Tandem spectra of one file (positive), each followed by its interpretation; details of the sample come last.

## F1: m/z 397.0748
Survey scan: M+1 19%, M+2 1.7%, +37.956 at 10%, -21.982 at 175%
149.021 267 C6H6NaO3+
167.032 15 C6H8NaO4+
177.016 9
177.055 18 C10H9O3+
185.042 20 C6H10NaO5+
216.062 13
227.052 40 C8H12NaO6+
251.091 18
271.043 78 C9H12NaO8+
311.074 134 C12H16NaO8+
353.085 372 C14H18NaO9+
379.063 10
397.075 999 precursor
C15H18NaO11+; most likely C15H18O11 as [M+Na]+. No structure assigned. Likely class: Organooxygen compounds. Elutes at 7.4 min. CE 30.
Structure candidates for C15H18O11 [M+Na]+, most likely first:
  Cc1occc(=O)c1OC1OC(COC(=O)CC(=O)O)C(O)C(O)C1O (in silico): 0.17
  Cc1cc(OC2OC(COC(=O)CC(=O)O)C(O)C(O)C2O)cc(=O)o1 (in silico): 0.03
  none of these: 0.80

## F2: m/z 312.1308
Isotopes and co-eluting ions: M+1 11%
150.078 999 C6H8N5+
312.130 530 precursor
C12H18N5O5+; most likely C12H17N5O5 as [M+H]+. No structure assigned. Elutes at 7.4 min. CE 30.
Structure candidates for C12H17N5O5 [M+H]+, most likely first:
  CNc1ncnc2c1ncn2C1OC(CO)C(O)C(O)C1O: 0.15
  none of these: 0.85

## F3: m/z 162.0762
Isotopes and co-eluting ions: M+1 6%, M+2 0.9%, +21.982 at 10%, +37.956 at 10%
56.050 93 C3H6N+
84.045 999 C4H6NO+
102.055 56 C4H8NO2+ (*CCC(N)C(=O)O)
116.071 914 C5H10NO2+
130.050 508 C5H8NO3+
145.050 152 C6H9O4+
162.076 185 precursor
[M+H]+ of Glutamic acid gamma methyl ester (C6H11NO4); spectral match. COC(=O)CCC(N)C(=O)O. Elutes at 7.4 min. CE 30.

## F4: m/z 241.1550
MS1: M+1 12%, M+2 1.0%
58.066 8 C3H8N+
84.081 8 C5H10N+
128.107 10 C7H14NO+
196.097 9 C10H14NO3+
241.155 999 precursor
The ion is C12H21N2O3+. Elutes at 7.5 min. CE 30.

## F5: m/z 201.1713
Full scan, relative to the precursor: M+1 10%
60.056 139
72.081 97 C4H10N+
97.076 38 C5H9N2+
114.103 763 C5H12N3+
142.123 802 C8H16NO+
166.134 60 C9H16N3+
184.145 67 C9H18N3O+
201.171 999 precursor
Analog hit: a known compound | CC(O)CNCCc1c[nH]cn1 | [M+NH4]+ | delta +14.0157 | +CH2. 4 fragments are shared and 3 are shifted. Likely C9H17N3O, observed as [M+NH4]+. Suggests one more CH2 (methylated form or homolog). Elutes at 7.5 min. CE 30.

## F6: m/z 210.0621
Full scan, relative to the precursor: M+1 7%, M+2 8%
61.011 190 C2H5S+
67.054 109 C5H7+
69.058 42
69.070 125 C5H9+
82.065 84 C5H8N+
94.065 70 C6H8N+
96.081 308 C6H10N+
97.089 999
99.027 29
128.053 50 C6H10NS+
142.069 379 C7H12NS+
143.077 243
146.064 74 C6H12NOS+
210.061 41 precursor
Precursor ion composition C7H16NO2S2+; no structure assigned. Elutes at 7.5 min. CE 30.

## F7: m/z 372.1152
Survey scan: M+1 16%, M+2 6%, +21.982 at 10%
61.011 158 C2H5S+
67.054 83 C5H7+
69.070 78 C5H9+
82.065 53 C5H8N+
84.081 74 C5H10N+
85.029 97 C4H5O2+
94.065 68 C6H8N+
96.081 270 C6H10N+
97.089 837
142.069 931 C7H12NS+
143.076 529
146.064 53 C6H12NOS+
160.079 55 C7H14NOS+
210.062 999 C7H16NO2S2+
C13H26NO7S2+; most likely C13H25NO7S2 as [M+H]+. No structure assigned. Likely class: Organooxygen compounds. Elutes at 7.5 min. CE 30.

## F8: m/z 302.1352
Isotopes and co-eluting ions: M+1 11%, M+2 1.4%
81.045 40 C4H5N2+
122.071 121 C6H8N3+
140.082 659 C6H10N3O+
302.135 999 precursor
C12H20N3O6+; most likely C12H19N3O6 as [M+H]+. No structure assigned. Likely class: Organooxygen compounds. Elutes at 7.5 min. CE 30.
Structure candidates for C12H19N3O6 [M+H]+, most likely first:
  Cc1ncc(COC2OC(CO)C(O)C(O)C2O)c(N)n1 (in silico): 0.16
  none of these: 0.84

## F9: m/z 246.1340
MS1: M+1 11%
81.070 131 C6H9+
85.029 117 C4H5O2+
98.097 188 C6H12N+
102.055 120 C4H8NO2+
116.107 254 C6H14NO+
131.034 45 C5H7O4+
148.061 171 C5H10NO4+
182.118 268 C10H16NO2+
200.128 206 C10H18NO3+
228.123 470 C11H18NO4+
228.149 10
246.134 999 precursor
C11H20NO5+; most likely C11H19NO5 as [M+H]+. No structure assigned. Elutes at 7.5 min. CE 30.

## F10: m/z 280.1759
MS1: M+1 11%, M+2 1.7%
61.029 19
69.034 36
85.029 129 C4H5O2+
87.044 36
97.029 43 C5H5O2+
100.112 92 C6H14N+
118.123 933 C6H16NO+
127.039 55 C6H7O3+
145.050 33
280.176 999 precursor
The ion is C12H26NO6+. Elutes at 7.5 min. CE 30.

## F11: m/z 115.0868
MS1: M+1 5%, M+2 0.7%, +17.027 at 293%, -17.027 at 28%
55.018 28
55.055 694 C4H7+
56.013 46 C2H2NO+
70.065 72 C4H8N+
72.081 533 C4H10N+
73.040 58 C2H5N2O+
98.060 999 C5H8NO+
115.087 310 precursor
The ion is C5H11N2O+. Elutes at 7.5 min. CE 30.

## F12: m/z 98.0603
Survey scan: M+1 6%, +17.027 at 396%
53.039 30
55.018 91 C3H3O+
55.055 999 C4H7+
56.013 362 C2H2NO+
70.065 84 C4H8N+
98.060 370 precursor
The ion is C5H8NO+. Possibly formed in the source. Elutes at 7.5 min. CE 30.

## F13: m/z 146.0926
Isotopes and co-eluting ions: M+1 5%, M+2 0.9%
55.055 23
60.056 161
72.081 37
86.060 458 C4H8NO+
87.044 629 C4H7O2+ (*CCCC(=O)O)
104.071 165 C4H10NO2+
111.055 88 C5H7N2O+
128.082 118 C5H10N3O+
129.066 27 C5H9N2O2+
146.093 999 precursor
[M+H]+, C5H11N3O2, NC(N)=NCCCC(=O)O, 4-guanidinobutanoic acid [level 2]. Belongs to Organic acids and derivatives / Carboxylic acids and derivatives. Elutes at 7.5 min. CE 30.

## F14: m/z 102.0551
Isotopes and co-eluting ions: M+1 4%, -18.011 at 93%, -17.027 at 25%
56.050 472 C3H6N+
58.029 234 C2H4NO+
58.065 222 C3H8N+
60.045 469 C2H6NO+
72.045 457 C3H6NO+
72.081 36
74.024 44 C2H4NO2+
74.060 234 C3H8NO+
74.097 352
84.045 253 C4H6NO+
85.029 158 C4H5O2+
102.055 999 precursor
The ion is C4H8NO2+. Elutes at 7.6 min. CE 30.

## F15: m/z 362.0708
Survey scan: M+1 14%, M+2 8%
71.049 19 C4H7O+
136.019 34
144.048 49 C6H10NOS+
152.014 21
156.046 37 C5H11NNaOS+
173.007 171
184.040 32
185.042 33
200.018 224 C6H11NNaOS2+
201.018 16
217.015 17 C6H10NaO5S+
219.030 24 C6H12NaO5S+
298.072 185 C11H17NNaO5S+
362.071 999 precursor
C12H21NNaO6S2+; most likely C12H21NO6S2 as [M+Na]+. No structure assigned. Likely class: Organooxygen compounds. Elutes at 7.6 min. CE 30.
Structure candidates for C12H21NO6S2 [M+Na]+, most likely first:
  C[S+]([O-])C=CCCC(=N)SC1OC(CO)C(O)C(O)C1O (in silico): 0.16
  CSC=CCCC(=NO)SC1OC(CO)C(O)C(O)C1O: 0.07
  none of these: 0.77

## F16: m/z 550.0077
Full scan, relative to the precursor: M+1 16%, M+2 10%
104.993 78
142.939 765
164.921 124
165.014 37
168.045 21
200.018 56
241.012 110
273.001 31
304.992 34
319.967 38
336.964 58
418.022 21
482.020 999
Unknown. Elutes at 7.6 min. CE 30.

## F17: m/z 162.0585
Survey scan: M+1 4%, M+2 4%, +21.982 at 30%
55.018 21
55.055 483 C4H7+
65.006 21
70.065 44 C4H8N+
98.060 999 C5H8NO+
119.053 116 C5H11OS+
The ion is C6H12NO2S+. Elutes at 7.6 min. CE 30.

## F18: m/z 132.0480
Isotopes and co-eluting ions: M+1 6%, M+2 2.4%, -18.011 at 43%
55.055 114 C4H7+
61.011 18 C2H5S+
71.990 320 C2H2NS+
72.081 8
86.097 7
98.060 17 C5H8NO+
115.087 8
132.048 999 precursor
The ion is C5H10NOS+. Likely class: Isothiocyanates. Possibly formed in the source. Elutes at 7.6 min. CE 30.

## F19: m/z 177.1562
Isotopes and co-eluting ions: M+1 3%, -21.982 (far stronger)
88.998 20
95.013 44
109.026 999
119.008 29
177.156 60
Not annotated. Elutes at 7.6 min. CE 30.

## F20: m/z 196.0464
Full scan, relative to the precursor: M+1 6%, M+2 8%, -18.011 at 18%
55.055 84 C4H7+
61.011 81 C2H5S+
71.990 89 C2H2NS+
83.073 33
85.011 49 C4H5S+
87.026 282 C4H7S+
89.042 57 C4H9S+
102.037 43 C4H8NS+
103.058 54 C5H11S+
114.037 45 C5H8NS+
128.053 55 C6H10NS+
129.061 35
130.032 62 C5H8NOS+
132.048 999 C5H10NOS+
The ion is C6H14NO2S2+. Elutes at 7.6 min. CE 30.

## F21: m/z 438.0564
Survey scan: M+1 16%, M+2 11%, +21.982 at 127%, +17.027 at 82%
55.055 25 C4H7+
61.011 33 C2H5S+
85.029 35 C4H5O2+
87.027 198 C4H7S+
89.042 37 C4H9S+
98.060 41 C5H8NO+
102.037 29 C4H8NS+
117.037 32 C5H9OS+
128.053 127 C6H10NS+
129.037 37 C6H9OS+
129.061 57
130.032 93 C5H8NOS+
132.048 447 C5H10NOS+
196.046 999
C12H23NO10S3, seen as [M+H]+. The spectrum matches Glucoraphanin, CS(=O)CCCCC(=NOS(=O)(=O)O)SC1OC(CO)C(O)C(O)C1O (MSI level 2). Belongs to Organic oxygen compounds / Organooxygen compounds. Elutes at 7.6 min. CE 30.

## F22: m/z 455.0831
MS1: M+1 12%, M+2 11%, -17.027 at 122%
87.026 124 C4H7S+
128.053 87 C6H10NS+
130.032 64 C5H8NOS+
132.048 250 C5H10NOS+
196.046 999
358.100 104 C12H24NO7S2+ (*ON=C(CCCCS(C)=O)SC1OC(CO)C(O)C(O)C1O)
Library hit: Glucoraphanin; C12H23NO10S3; [M+NH4]+; CS(=O)CCCCC(=NOS(=O)(=O)O)SC1OC(CO)C(O)C(O)C1O. Belongs to Organic oxygen compounds / Organooxygen compounds. Elutes at 7.6 min. CE 30.

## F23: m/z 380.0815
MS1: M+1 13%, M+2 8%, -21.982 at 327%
168.046 182
184.040 141
200.018 85 C6H11NNaOS2+
218.028 999 C6H13NNaO2S2+
316.083 54 C11H19NNaO6S+
380.081 984 precursor
C12H23NNaO7S2+; most likely C12H23NO7S2 as [M+Na]+. No structure assigned. Likely class: Organooxygen compounds. Elutes at 7.6 min. CE 30.
Structure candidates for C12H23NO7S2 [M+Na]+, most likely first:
  CS(=O)CCCCC(=NO)SC1OC(CO)C(O)C(O)C1O: 0.47
  none of these: 0.53

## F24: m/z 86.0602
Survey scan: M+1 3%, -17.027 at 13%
68.050 57 C4H6N+
69.034 999 C4H5O+
86.060 346 precursor
The ion is C4H8NO+. Elutes at 7.6 min. CE 30.

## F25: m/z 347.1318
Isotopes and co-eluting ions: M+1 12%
85.028 9
167.068 39 C7H12NaO3+
185.042 69 C6H10NaO5+
185.079 201 C7H14NaO4+
203.053 102 C6H12NaO6+
285.132 66 C12H22NaO6+
301.126 310 C12H22NaO7+
303.104 7
329.123 11
347.134 999 precursor
C13H24NaO9+; most likely C13H24O9 as [M+Na]+. No structure assigned. Elutes at 7.6 min. CE 30.
Structure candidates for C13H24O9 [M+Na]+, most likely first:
  O=C(O)C(O)CCCCCOC1OC(CO)C(O)C(O)C1O (in silico): 0.11
  none of these: 0.89

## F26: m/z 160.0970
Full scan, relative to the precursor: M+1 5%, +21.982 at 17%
61.011 47
65.006 78
67.054 114 C5H7+
69.070 116 C5H9+
70.065 236 C4H8N+
79.054 47 C6H7+
95.049 90 C6H7O+
96.081 392 C6H10N+
100.076 76 C5H10NO+
114.092 448 C6H12NO+
115.058 59
142.087 82 C7H12NO2+
142.996 45
160.097 999 precursor
C7H14NO3+; most likely C7H13NO3 as [M+H]+. No structure assigned. Likely class: Carboxylic acids and derivatives. Elutes at 7.6 min. CE 30.

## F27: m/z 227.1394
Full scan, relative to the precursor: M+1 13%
84.081 999 C5H10N+
90.977 27
227.139 494 precursor
C11H19N2O3+; most likely C11H18N2O3 as [M+H]+. No structure assigned. Likely class: Carboxylic acids and derivatives. Elutes at 7.7 min. CE 30.
Structure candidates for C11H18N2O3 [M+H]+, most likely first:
  1-(piperidine-2-carbonyl)pyrrolidine-2-carboxylic acid, O=C(O)C1CCCN1C(=O)C1CCCCN1: 0.39
  none of these: 0.61

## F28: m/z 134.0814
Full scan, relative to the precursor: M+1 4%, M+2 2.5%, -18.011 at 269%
70.065 193 C4H8N+
74.024 268 C2H4NO2+
88.076 999 C4H10NO+
116.071 64 C5H10NO2+
134.081 126 precursor
C5H12NO3+; most likely C5H11NO3 as [M+H]+. No structure assigned. Likely class: Carboxylic acids and derivatives. Elutes at 7.7 min. CE 30.
Structure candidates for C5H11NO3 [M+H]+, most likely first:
  2-amino-4-hydroxypentanoic acid, CC(O)CC(N)C(=O)O: 0.14
  CCC(O)C(N)C(=O)O: 0.04
  2-Amino-4-hydroxy-3-methylbutanoic acid, CC(CO)C(N)C(=O)O: 0.04
  NC(CCCO)C(=O)O: 0.04
  none of these: 0.74

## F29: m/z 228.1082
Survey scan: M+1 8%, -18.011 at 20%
72.081 554
84.081 473
85.029 218 C4H5O2+
85.084 332
97.029 511 C5H5O2+
111.044 157 C6H7O2+
127.039 128 C6H7O3+
139.039 135 C7H7O3+
142.086 184
157.050 999 C7H9O4+
159.113 135
175.060 302 C7H11O5+
193.071 754 C7H13O6+
211.145 205
The ion is C7H18NO7+. Elutes at 7.7 min. CE 30.

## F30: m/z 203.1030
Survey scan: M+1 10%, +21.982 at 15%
56.050 44 C3H6N+
74.060 999 C3H8NO+
84.045 213 C4H6NO+
130.050 192 C5H8NO3+
140.071 249 C7H10NO2+
186.076 227 C8H12NO4+
203.104 110 precursor
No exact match. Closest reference: Glutamylglycine, NC(CCC(=O)NCC(=O)O)C(=O)O ([M+H]+ 205.0819), shifted by -1.9793 (+CH2 -O). 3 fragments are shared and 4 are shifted. Ion C8H15N2O4+, neutral C8H14N2O4. The formula is firmer than the structure. Elutes at 7.7 min. CE 30.

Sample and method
Organism or sample type: Arabidopsis thaliana
MS platform: Thermo Q Exactive HF hybrid Orbitrap
Method: HILIC amide, positive mode
Material: plant tissue
Project: Arabidopsis Nit1 knockout metabolomics
